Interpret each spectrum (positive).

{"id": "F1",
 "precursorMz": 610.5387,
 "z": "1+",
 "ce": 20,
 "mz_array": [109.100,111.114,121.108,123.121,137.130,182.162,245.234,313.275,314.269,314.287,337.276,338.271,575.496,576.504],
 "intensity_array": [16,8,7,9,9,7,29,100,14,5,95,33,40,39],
 "annotation": ["C8H13+","","","","","","","C19H37O3+","C18H36NO3+","C22H36N+","C21H37O3+","C20H36NO3+","","C36H66NO4+ (CH6O lost)"]}
ID: The ion is C37H72NO5+. Observed at 5.1 min.

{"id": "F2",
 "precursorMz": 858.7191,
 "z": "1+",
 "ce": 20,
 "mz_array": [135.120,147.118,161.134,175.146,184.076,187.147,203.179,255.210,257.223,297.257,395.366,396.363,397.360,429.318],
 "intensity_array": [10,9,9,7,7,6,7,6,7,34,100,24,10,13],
 "annotation": ["","C11H15+","C12H17+","C13H19+","C12H10NO+","C14H19+","C15H23+","C19H27+","","C22H33+","C29H47+","C28H46N+","",""]}
ID: The ion is C53H96NO7+. Observed at 6.3 min.

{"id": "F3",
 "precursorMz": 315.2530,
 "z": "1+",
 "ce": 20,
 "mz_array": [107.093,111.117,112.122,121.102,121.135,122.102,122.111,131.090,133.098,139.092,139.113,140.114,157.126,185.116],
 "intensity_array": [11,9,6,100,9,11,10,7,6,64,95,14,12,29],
 "annotation": ["","C8H15+","","C9H13+","","","","","","","C9H15O+","","","C10H17O3+"]}
ID: Ion C18H35O4+, likely [M+H]+ of C18H34O4; structure open. Observed at 2.3 min.
Chance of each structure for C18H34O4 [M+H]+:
38% Dibutyl sebacate, CCCCOC(=O)CCCCCCCCC(=O)OCCCC
3% 10-octoxy-10-oxodecanoic acid, CCCCCCCCOC(=O)CCCCCCCCC(=O)O
59% none of these

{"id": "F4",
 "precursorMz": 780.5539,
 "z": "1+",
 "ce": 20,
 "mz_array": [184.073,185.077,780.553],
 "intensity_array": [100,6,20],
 "annotation": ["C5H15NO4P+","","precursor"]}
ID: Ion C44H79NO8P+, likely [M+H]+ of C44H78NO8P; structure open. Observed at 3.8 min.

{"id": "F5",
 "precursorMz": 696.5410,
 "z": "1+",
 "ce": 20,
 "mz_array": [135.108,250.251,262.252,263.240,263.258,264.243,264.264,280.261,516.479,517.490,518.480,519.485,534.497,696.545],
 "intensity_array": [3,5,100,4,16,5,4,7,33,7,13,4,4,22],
 "annotation": ["","C17H32N+","C18H32N+","C18H31O+","","","","C18H34NO+","C34H62NO2+","","C30H64NO5+","","","precursor"]}
ID: The ion is C40H74NO8+. Likely class: Sphingolipids. Observed at 3.8 min.

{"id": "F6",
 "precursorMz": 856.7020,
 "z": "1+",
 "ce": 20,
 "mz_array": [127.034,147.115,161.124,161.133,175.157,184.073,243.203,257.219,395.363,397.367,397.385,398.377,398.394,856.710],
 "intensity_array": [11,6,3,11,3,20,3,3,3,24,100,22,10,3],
 "annotation": ["","","","C12H17+","","","","","","C25H49O3+","C29H49+","C28H48N+","","precursor"]}
ID: The ion is C53H94NO7+. Likely class: Steroids and steroid derivatives. Observed at 6.0 min.

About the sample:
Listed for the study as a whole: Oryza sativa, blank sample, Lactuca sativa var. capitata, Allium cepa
MS platform: Waters Xevo G2 Q-Tof
Sample: organism: Solanum tuberosum; tissue: tuber; cultivar: Danshaku
Data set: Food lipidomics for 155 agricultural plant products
